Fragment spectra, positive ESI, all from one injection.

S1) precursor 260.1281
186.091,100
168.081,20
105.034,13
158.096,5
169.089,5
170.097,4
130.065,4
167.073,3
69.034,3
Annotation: Ion C15H18NO3+, likely [M+H]+ of C15H17NO3; structure open. Observed at 490 s.
Peak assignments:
- 186.091 C12H12NO+ loss of C3H6O2
- 170.097 C12H12N+ loss of C3H6O3
- 168.081 C12H10N+ loss of C3H8O3
- 158.096 C11H12N+ loss of C4H6O3
- 105.034 C7H5O+ loss of C8H13NO2

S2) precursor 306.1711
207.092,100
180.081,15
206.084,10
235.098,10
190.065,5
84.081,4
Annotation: Tentative composition C18H20N5+. Observed at 519 s.
Peak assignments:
- 235.098 C14H11N4+ loss of C4H9N
- 207.092 C14H11N2+ loss of C4H9N3
- 206.084 C14H10N2+•
- 190.065 C14H8N+ loss of C4H12N4
- 180.081 C13H10N+ loss of C5H10N4

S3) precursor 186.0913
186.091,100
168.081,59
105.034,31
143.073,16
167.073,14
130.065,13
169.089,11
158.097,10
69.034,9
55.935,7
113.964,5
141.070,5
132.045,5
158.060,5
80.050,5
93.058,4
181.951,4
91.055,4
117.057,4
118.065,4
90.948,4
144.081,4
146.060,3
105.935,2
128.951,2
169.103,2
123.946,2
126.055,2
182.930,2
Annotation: Composition C12H12NO+; not identified further. Observed at 490 s.
Peak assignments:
- 186.091 precursor
- 169.089 C12H11N+•
- 168.081 C12H10N+ loss of H2O
- 167.073 C12H9N+•
- 158.097 C11H12N+ loss of CO
- 158.060 C10H8NO+ loss of C2H4
- 146.060 C9H8NO+ loss of C3H4
- 144.081 C10H10N+ loss of C2H2O
- 143.073 C10H9N+•
- 141.070 C11H9+ loss of CH3NO
- 132.045 C8H6NO+ loss of C4H6
- 130.065 C9H8N+ loss of C3H4O
- 118.065 C8H8N+ loss of C4H4O
- 105.034 C7H5O+ loss of C5H7N
- 91.055 C7H7+ loss of C5H5NO
- 80.050 C5H6N+ loss of C7H6O
- 69.034 C4H5O+ loss of C8H7N

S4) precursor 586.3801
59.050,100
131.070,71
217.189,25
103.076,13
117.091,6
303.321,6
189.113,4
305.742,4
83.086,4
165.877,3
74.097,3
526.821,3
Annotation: Ion C27H56NO12+, likely [M+NH4]+ of C27H52O12; structure open. Observed at 500 s.
Peak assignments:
- 189.113 C9H17O4+
- 131.070 C6H11O3+
- 117.091 C6H13O2+
- 103.076 C5H11O2+
- 59.050 C3H7O+

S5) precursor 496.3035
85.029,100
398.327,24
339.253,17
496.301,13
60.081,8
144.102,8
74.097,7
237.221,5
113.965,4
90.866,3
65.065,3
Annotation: Composition C23H47NO8P+; not identified further. Observed at 502 s.
Peak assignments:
- 496.301 precursor
- 398.327 C23H44NO4+ loss of H3PO4
- 339.253 C20H35O4+ loss of C3H12NO4P
- 237.221 C16H29O+
- 144.102 C7H14NO2+
- 85.029 C4H5O2+
- 74.097 C4H12N+
- 60.081 C3H10N+

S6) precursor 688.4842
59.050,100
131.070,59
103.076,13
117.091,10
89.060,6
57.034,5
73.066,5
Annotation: Ion C33H70NO13+, likely [M+NH4]+ of C33H66O13; structure open. Class: Organooxygen compounds. Observed at 542 s.
Candidates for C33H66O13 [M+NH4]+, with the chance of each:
- 0.10 CC(O)COC(C)COC(C)COC(C)COC(C)COC(C)COC(C)COC(C)COC(C)COC(C)COC(C)C(=O)O (in silico)
- 0.08 CC(O)COC(C)COC(C)COC(C)COC(C)COC(C)COC(C)COC(C)COC(C)COC(C)COCCC(=O)O
- 0.82 none of these
Peak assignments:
- 131.070 C6H11O3+
- 117.091 C6H13O2+
- 103.076 C5H11O2+
- 89.060 C4H9O2+
- 73.066 C4H9O+
- 59.050 C3H7O+
- 57.034 C3H5O+

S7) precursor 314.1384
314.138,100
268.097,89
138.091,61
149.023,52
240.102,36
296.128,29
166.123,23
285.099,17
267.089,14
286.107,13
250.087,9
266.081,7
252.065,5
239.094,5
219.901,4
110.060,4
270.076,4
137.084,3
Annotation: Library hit: 2-[4-(Diethylamino)-2-hydroxybenzoyl]benzoic acid; C18H19NO4; [M+H]+; CCN(CC)c1ccc(C(=O)c2ccccc2C(=O)O)c(O)c1. Stereochemistry is not determined. Observed at 543 s.
Peak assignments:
- 314.138 precursor
- 296.128 C18H18NO3+ loss of H2O
- 286.107 C16H16NO4+ loss of C2H4
- 285.099 C16H15NO4+•
- 270.076 C15H12NO4+ loss of C3H8
- 268.097 C16H14NO3+ loss of C2H6O
- 267.089 C16H13NO3+•
- 266.081 C16H12NO3+ loss of C2H8O
- 252.065 C15H10NO3+ loss of C3H10O
- 250.087 C16H12NO2+ loss of C2H8O2
- 240.102 C15H14NO2+ loss of C3H6O2
- 166.123 C10H16NO+ (*c1ccc(N(CC)CC)cc1O)
- 149.023 C8H5O3+ (*C(=O)c1ccccc1C(=O)O)
- 138.091 C8H12NO+ loss of C10H8O3
- 110.060 C6H8NO+

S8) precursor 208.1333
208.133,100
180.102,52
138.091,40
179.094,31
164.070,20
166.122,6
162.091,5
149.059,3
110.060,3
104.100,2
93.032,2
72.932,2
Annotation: Composition C12H18NO2+; not identified further. Observed at 538 s.
Peak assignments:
- 208.133 precursor
- 180.102 C10H14NO2+ loss of C2H4
- 179.094 C10H13NO2+•
- 166.122 C10H16NO+ loss of C2H2O
- 164.070 C9H10NO2+ loss of C3H8
- 162.091 C10H12NO+ loss of C2H6O
- 149.059 C9H9O2+ loss of C3H9N
- 138.091 C8H12NO+ loss of C4H6O
- 110.060 C6H8NO+ loss of C6H10O

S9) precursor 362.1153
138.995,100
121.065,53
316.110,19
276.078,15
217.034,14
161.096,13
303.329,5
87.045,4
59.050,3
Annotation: Level 2: bezafibrate | C19H20ClNO4 | [M+H]+ | c1cc(C(=O)NCCc2ccc(OC(C)(C)C(=O)O)cc2)ccc1Cl Isomers are not excluded. Observed at 494 s.
Peak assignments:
- 316.110 C18H19ClNO2+ loss of CH2O2
- 276.078 C15H15ClNO2+ (*Oc1ccc(CCNC(=O)c2ccc(Cl)cc2)cc1)
- 161.096 C11H13O+
- 138.995 C7H4ClO+ (*C(=O)c1ccc(Cl)cc1)
- 121.065 C8H9O+
- 87.045 C4H7O2+ (*C(C)(C)C(=O)O)

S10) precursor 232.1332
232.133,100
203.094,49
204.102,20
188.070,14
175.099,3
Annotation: Neutral formula C14H17NO2 ([M+H]+); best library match 7-Diethylamino-4-methylcoumarin, SMILES CCN(CC)c1ccc2c(C)cc(=O)oc2c1. No standard was run, so an isomer is possible. Observed at 534 s.
Peak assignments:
- 232.133 precursor
- 204.102 C12H14NO2+ loss of C2H4
- 203.094 C12H13NO2+•
- 188.070 C11H10NO2+ loss of C3H8

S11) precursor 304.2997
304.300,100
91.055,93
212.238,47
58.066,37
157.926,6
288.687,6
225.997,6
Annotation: Benzododecinium, CCCCCCCCCCCC[N+](C)(C)Cc1ccccc1 or a close isomer (C21H38N, [M]+). Class: Benzene and substituted derivatives. Observed at 542 s.
Candidates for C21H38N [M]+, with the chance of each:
- 0.97 Benzododecinium, CCCCCCCCCCCC[N+](C)(C)Cc1ccccc1
- 0.03 none of these
Peak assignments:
- 304.300 precursor
- 212.238 C14H30N+ loss of C7H8
- 91.055 C7H7+
- 58.066 C3H8N+

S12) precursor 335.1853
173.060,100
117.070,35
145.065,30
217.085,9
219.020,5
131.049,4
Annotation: Ion C19H27O5+, likely [M+H]+ of C19H26O5; structure open. Observed at 511 s.
Peak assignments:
- 173.060 C11H9O2+ loss of C8H18O3
- 145.065 C10H9O+ loss of C9H18O4
- 117.070 C9H9+

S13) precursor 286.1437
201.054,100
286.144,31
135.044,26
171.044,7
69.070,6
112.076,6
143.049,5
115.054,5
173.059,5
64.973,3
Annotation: Neutral formula C17H19NO3 ([M+H]+); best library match Piperine, SMILES O=C(C=CC=Cc1ccc2c(c1)OCO2)N1CCCCC1. Observed at 545 s.
Peak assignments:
- 286.144 precursor
- 201.054 C12H9O3+ (*C(=O)C=CC=Cc1ccc2c(c1)OCO2)
- 173.059 C11H9O2+ (*C=CC=Cc1ccc2c(c1)OCO2)
- 171.044 C11H7O2+ loss of C6H13NO
- 143.049 C10H7O+ loss of C7H13NO2
- 135.044 C8H7O2+ loss of C9H13NO
- 115.054 C9H7+ loss of C8H13NO3
- 112.076 C6H10NO+ (*C(=O)N1CCCCC1)
- 69.070 C5H9+

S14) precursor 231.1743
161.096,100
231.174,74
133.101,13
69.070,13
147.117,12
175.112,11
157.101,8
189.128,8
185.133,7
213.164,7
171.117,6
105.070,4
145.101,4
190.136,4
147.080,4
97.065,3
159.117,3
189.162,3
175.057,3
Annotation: Composition C16H23O+; not identified further. Observed at 503 s.
Peak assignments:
- 231.174 precursor
- 213.164 C16H21+ loss of H2O
- 189.128 C13H17O+ loss of C3H6
- 185.133 C14H17+ loss of C2H6O
- 175.112 C12H15O+ loss of C4H8
- 171.117 C13H15+ loss of C3H8O
- 161.096 C11H13O+ loss of C5H10
- 157.101 C12H13+ loss of C4H10O
- 147.117 C11H15+ loss of C5H8O
- 133.101 C10H13+ loss of C6H10O
- 105.070 C8H9+ loss of C8H14O
- 69.070 C5H9+ loss of C11H14O

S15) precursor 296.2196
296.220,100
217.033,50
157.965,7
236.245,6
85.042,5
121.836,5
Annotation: No confident match or formula. Observed at 523 s.

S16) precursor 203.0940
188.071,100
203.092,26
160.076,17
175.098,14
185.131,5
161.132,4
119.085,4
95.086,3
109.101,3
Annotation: Unassigned. Observed at 534 s.

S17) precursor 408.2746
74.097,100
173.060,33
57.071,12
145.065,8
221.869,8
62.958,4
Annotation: No annotation. Observed at 512 s.

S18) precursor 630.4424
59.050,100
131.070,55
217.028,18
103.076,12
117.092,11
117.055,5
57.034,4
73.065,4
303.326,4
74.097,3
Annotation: Ion C30H64NO12+, likely [M+NH4]+ of C30H60O12; structure open. Observed at 504 s.
Candidates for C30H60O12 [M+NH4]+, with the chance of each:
- 0.11 CC(O)COC(C)COC(C)COC(C)COC(C)COC(C)COC(C)COC(C)COC(C)COC(C)C(=O)O (in silico)
- 0.04 CC(O)COC(C)COC(C)COC(C)COC(C)COC(C)COC(C)COC(C)COC(C)COCCC(=O)O
- 0.85 none of these
Peak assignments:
- 131.070 C6H11O3+
- 117.092 C6H13O2+
- 117.055 C5H9O3+
- 103.076 C5H11O2+
- 59.050 C3H7O+

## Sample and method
Source given for the study: environmental samples
Mass spectrometer: Q Exactive HF
Preparation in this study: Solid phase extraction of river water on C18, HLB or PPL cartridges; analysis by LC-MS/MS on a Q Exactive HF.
Sample metadata: material: river water dissolved organic matter; extract: PPL solid phase extraction
Title: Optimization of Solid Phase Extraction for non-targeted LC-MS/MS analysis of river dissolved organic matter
